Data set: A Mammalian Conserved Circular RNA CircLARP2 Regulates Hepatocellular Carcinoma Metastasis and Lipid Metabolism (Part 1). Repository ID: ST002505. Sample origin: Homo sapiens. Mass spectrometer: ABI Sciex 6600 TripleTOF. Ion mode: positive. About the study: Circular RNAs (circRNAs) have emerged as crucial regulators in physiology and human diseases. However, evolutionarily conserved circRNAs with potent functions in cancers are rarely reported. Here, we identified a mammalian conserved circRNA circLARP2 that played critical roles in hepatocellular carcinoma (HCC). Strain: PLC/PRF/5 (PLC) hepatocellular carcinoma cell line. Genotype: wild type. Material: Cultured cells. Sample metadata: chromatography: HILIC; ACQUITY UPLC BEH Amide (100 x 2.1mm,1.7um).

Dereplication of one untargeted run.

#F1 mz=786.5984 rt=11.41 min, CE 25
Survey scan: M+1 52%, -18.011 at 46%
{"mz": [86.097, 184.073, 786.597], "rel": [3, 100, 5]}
The ion is C44H85NO8P+. Likely class: Glycerophospholipids.
Peaks: 184.073: C5H15NO4P+; 786.597: C44H85NO8P+ precursor

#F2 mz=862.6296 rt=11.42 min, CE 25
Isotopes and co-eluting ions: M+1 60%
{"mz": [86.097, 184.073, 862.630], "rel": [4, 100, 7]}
Likely formula C50H88NO8P ([M+H]+, ion C50H89NO8P+). Likely class: Glycerophospholipids.
Peaks: 184.073: C5H15NO4P+; 862.630: C50H89NO8P+ precursor

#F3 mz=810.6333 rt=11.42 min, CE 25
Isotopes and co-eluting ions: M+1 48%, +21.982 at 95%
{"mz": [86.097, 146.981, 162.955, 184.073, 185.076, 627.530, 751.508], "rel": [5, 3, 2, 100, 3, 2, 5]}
The ion is C47H89NO7P+. Likely class: Glycerophospholipids.
Peaks: 86.097: C5H12N+; 184.073: C5H15NO4P+

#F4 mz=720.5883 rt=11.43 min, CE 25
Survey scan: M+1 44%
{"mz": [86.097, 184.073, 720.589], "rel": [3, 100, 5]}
Lipid PC O-32:0 (C40H82NO7P, [M+H]+); chains and positions are not fixed.
Peaks: 184.073: C5H15NO4P+; 720.589: C40H83NO7P+ precursor

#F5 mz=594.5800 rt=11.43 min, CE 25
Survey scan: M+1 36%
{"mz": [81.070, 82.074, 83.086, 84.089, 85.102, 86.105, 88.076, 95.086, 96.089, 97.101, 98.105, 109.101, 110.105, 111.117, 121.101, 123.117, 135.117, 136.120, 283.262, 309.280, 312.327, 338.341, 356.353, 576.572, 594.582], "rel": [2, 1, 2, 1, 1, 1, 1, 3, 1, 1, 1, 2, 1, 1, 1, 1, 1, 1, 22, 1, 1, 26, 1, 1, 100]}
The ion is C38H76NO3+.
Peaks: 81.070: C6H9+; 83.086: C6H11+; 88.076: C4H10NO+; 95.086: C7H11+; 97.101: C7H13+; 109.101: C8H13+; 283.262: C18H35O2+; 338.341: C22H44NO+; 356.353: C22H46NO2+; 594.582: C38H76NO3+ precursor

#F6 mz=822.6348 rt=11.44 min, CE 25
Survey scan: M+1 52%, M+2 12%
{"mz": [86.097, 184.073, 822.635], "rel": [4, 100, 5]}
Likely formula C48H88NO7P ([M+H]+, ion C48H89NO7P+). Likely class: Glycerophospholipids.
Peaks: 184.073: C5H15NO4P+; 822.635: C48H89NO7P+ precursor

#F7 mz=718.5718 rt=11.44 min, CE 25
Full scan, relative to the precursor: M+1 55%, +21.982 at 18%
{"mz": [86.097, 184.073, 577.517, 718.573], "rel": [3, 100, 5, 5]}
Likely formula C40H80NO7P ([M+H]+, ion C40H81NO7P+).
Peaks: 184.073: C5H15NO4P+; 577.517: C37H69O4+ loss of C3H12NO3P; 718.573: C40H81NO7P+ precursor

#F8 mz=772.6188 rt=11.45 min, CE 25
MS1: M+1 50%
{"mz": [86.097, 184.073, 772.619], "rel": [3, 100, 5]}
Lipid PC O-36:2 (C44H86NO7P, [M+H]+); chains and positions are not fixed.
Peaks: 184.073: C5H15NO4P+; 772.619: C44H87NO7P+ precursor

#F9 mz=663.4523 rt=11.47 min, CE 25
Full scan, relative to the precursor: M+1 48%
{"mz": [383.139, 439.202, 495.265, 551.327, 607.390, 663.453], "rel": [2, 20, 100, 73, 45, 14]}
C42H63O4P, seen as [M+H]+. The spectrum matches Tris(2,4-di-tert-butylphenyl)phosphate, CC(C)(C)c1ccc(OP(=O)(Oc2ccc(C(C)(C)C)cc2C(C)(C)C)Oc2ccc(C(C)(C)C)cc2C(C)(C)C)c(C(C)(C)C)c1 (MSI level 2). Class: Organic phosphoric acids and derivatives.
Peaks: 439.202: C26H32O4P+; 495.265: C30H40O4P+ loss of C12H24; 551.327: C34H48O4P+ loss of C8H16; 607.390: C38H56O4P+ loss of C4H8; 663.453: C42H64O4P+ precursor

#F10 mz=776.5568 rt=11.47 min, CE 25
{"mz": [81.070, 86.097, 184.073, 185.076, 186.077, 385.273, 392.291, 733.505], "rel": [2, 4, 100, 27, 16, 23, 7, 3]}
The ion is C45H79NO7P+. Likely class: Glycerophospholipids.
Peaks: 184.073: C5H15NO4P+

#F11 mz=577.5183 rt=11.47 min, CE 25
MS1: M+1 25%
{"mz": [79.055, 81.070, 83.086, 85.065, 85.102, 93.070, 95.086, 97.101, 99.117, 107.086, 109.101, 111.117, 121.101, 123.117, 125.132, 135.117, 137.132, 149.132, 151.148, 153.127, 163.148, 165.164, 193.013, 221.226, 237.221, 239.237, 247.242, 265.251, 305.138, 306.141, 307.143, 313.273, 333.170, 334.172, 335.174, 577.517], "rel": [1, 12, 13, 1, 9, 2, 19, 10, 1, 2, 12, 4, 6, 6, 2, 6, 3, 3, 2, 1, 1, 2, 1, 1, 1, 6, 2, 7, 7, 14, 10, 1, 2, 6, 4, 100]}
The ion is C37H69O4+. Likely class: Glycerolipids.
Peaks: 79.055: C6H7+; 81.070: C6H9+; 83.086: C6H11+; 85.065: C5H9O+; 85.102: C6H13+; 93.070: C7H9+; 95.086: C7H11+; 97.101: C7H13+; 99.117: C7H15+; 107.086: C8H11+; 109.101: C8H13+; 111.117: C8H15+; 121.101: C9H13+; 123.117: C9H15+; 125.132: C9H17+; 135.117: C10H15+; 137.132: C10H17+; 149.132: C11H17+; 151.148: C11H19+; 153.127: C10H17O+; 163.148: C12H19+; 165.164: C12H21+; 221.226: C16H29+; 237.221: C16H29O+; 239.237: C16H31O+; 247.242: C18H31+; 313.273: C19H37O3+; 577.517: C37H69O4+ precursor

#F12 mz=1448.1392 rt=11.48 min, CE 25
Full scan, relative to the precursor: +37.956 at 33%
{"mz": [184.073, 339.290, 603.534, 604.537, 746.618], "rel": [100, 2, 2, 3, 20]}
No annotation.

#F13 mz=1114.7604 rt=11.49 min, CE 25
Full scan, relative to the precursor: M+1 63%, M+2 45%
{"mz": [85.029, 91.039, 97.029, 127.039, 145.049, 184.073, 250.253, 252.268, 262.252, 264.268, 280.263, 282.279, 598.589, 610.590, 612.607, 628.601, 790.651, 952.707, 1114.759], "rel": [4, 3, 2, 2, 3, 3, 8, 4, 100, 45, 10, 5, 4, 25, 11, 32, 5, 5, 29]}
Unassigned.

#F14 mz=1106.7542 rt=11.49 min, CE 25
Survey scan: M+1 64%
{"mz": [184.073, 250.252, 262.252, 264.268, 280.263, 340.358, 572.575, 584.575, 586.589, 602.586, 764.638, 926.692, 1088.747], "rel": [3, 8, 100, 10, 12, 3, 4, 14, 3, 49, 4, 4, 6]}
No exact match. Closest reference: Hex2Cer 40:2;O2 ([M+H]+ 944.7033), shifted by +162.0528 (+C6H10O5). Formula C58H107NO18, [M+H]+. The link is tentative.
Peaks: 250.252: C17H32N+; 262.252: C18H32N+; 280.263: C18H34NO+

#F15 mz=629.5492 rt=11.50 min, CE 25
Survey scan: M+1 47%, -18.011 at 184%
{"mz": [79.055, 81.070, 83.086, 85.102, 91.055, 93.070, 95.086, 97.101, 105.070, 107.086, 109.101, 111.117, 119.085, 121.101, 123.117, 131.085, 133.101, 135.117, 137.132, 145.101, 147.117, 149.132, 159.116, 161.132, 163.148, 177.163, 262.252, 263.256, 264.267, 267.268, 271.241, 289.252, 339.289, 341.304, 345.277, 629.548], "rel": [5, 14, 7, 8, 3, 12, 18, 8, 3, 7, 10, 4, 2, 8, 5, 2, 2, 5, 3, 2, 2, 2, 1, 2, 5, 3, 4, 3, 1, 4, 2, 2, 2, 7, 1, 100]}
The ion is C41H73O4+. Likely class: Glycerolipids.
Peaks: 79.055: C6H7+; 81.070: C6H9+; 83.086: C6H11+; 85.102: C6H13+; 91.055: C7H7+; 93.070: C7H9+; 95.086: C7H11+; 97.101: C7H13+; 105.070: C8H9+; 107.086: C8H11+; 109.101: C8H13+; 111.117: C8H15+; 119.085: C9H11+; 121.101: C9H13+; 123.117: C9H15+; 131.085: C10H11+; 133.101: C10H13+; 135.117: C10H15+; 137.132: C10H17+; 145.101: C11H13+; 147.117: C11H15+; 149.132: C11H17+; 159.116: C12H15+; 161.132: C12H17+; 163.148: C12H19+; 177.163: C13H21+; 267.268: C18H35O+; 339.289: C21H39O3+; 341.304: C21H41O3+; 629.548: C41H73O4+ precursor

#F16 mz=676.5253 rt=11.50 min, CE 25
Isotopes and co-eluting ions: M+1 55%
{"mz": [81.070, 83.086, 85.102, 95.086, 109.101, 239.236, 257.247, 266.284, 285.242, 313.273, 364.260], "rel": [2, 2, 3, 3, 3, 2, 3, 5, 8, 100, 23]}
Likely formula C37H74NO7P ([M+H]+, ion C37H75NO7P+). Likely class: Glycerophospholipids.
Peaks: 266.284: C18H36N+; 285.242: C17H33O3+; 313.273: C19H37O3+; 364.260: C18H39NO4P+

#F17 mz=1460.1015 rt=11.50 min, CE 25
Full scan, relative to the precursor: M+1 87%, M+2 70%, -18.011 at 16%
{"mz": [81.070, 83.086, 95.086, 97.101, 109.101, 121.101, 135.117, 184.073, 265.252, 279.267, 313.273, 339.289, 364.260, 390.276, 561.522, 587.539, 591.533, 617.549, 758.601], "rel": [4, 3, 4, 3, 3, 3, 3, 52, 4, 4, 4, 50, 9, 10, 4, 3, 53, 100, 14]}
No annotation.

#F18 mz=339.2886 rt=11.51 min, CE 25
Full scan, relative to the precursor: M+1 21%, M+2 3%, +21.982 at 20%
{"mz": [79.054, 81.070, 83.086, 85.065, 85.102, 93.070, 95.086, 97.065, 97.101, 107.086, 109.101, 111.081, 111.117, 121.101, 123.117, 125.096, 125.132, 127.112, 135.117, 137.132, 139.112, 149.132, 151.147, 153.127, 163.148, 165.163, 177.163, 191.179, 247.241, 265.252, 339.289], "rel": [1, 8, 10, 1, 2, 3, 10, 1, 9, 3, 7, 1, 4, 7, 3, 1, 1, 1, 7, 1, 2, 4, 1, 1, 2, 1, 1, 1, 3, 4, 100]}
The ion is C21H39O3+. Likely class: Glycerolipids. Possibly formed in the source.
Peaks: 79.054: C6H7+; 81.070: C6H9+; 83.086: C6H11+; 85.065: C5H9O+; 85.102: C6H13+; 93.070: C7H9+; 95.086: C7H11+; 97.065: C6H9O+; 97.101: C7H13+; 107.086: C8H11+; 109.101: C8H13+; 111.081: C7H11O+; 111.117: C8H15+; 121.101: C9H13+; 123.117: C9H15+; 125.096: C8H13O+; 125.132: C9H17+; 127.112: C8H15O+; 135.117: C10H15+; 137.132: C10H17+; 139.112: C9H15O+; 149.132: C11H17+ loss of C10H22O3; 151.147: C11H19+ loss of C10H20O3; 153.127: C10H17O+ loss of C11H22O2; 163.148: C12H19+ loss of C9H20O3; 165.163: C12H21+ loss of C9H18O3; 177.163: C13H21+ loss of C8H18O3; 191.179: C14H23+ loss of C7H16O3; 247.241: C18H31+ loss of C3H8O3; 265.252: C18H33O+ loss of C3H6O2; 339.289: C21H39O3+ precursor
